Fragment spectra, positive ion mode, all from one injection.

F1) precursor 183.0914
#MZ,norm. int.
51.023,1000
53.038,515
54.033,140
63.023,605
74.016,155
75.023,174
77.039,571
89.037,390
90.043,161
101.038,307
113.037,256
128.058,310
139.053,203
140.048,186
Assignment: C12H11N2+; most likely C12H10N2 as [M+H]+. No structure assigned. Eluted at 1.7 min.
Chance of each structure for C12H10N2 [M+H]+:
- 5,10-dihydrophenazine, c1ccc2c(c1)Nc1ccccc1N2: 0.07
- 9H-carbazol-3-amine, Nc1ccc2[nH]c3ccccc3c2c1: 0.05
- other: 0.88
Peak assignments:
- 51.023 C4H3+
- 53.038 C4H5+
- 54.033 C3H4N+
- 63.023 C5H3+
- 77.039 C6H5+
- 89.037 C7H5+
- 101.038 C8H5+
- 113.037 C9H5+
- 139.053 C11H7+
- 140.048 C10H6N+

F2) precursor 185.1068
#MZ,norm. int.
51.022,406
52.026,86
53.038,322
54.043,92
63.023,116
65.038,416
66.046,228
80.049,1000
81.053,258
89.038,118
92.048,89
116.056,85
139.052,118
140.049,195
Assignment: C12H13N2+; most likely C12H12N2 as [M+H]+. No structure assigned. Eluted at 1.8 min.
Peak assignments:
- 51.022 C4H3+
- 53.038 C4H5+
- 63.023 C5H3+
- 65.038 C5H5+
- 80.049 C5H6N+
- 89.038 C7H5+
- 92.048 C6H6N+
- 139.052 C11H7+
- 140.049 C10H6N+

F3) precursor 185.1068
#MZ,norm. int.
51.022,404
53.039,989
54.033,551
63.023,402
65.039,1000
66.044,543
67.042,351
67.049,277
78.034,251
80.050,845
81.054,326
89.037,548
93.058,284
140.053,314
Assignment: C12H13N2+; most likely C12H12N2 as [M+H]+. No structure assigned. Eluted at 1.8 min.
Peak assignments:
- 51.022 C4H3+
- 53.039 C4H5+
- 54.033 C3H4N+
- 63.023 C5H3+
- 65.039 C5H5+
- 78.034 C5H4N+
- 80.050 C5H6N+
- 89.037 C7H5+

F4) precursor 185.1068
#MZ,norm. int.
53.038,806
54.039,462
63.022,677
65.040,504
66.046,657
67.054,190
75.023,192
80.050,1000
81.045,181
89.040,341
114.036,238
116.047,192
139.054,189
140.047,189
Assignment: C12H13N2+; most likely C12H12N2 as [M+H]+. No structure assigned. Eluted at 1.8 min.
Peak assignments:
- 53.038 C4H5+
- 63.022 C5H3+
- 65.040 C5H5+
- 67.054 C5H7+
- 80.050 C5H6N+
- 81.045 C4H5N2+
- 139.054 C11H7+

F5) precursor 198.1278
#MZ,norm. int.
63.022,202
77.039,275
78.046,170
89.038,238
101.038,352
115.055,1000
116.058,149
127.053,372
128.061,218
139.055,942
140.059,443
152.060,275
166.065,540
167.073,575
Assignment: Best ion formula, uncertain: C14H16N+. Eluted at 2.2 min.
Peak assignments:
- 63.022 C5H3+
- 77.039 C6H5+
- 89.038 C7H5+
- 101.038 C8H5+
- 115.055 C9H7+
- 127.053 C10H7+
- 139.055 C11H7+

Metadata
Organism: Antarctic bacteria
MS platform: Agilent QTOF
Preparation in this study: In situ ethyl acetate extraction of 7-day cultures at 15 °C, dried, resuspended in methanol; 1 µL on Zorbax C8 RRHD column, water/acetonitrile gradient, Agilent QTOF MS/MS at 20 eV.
Medium: CGA
Data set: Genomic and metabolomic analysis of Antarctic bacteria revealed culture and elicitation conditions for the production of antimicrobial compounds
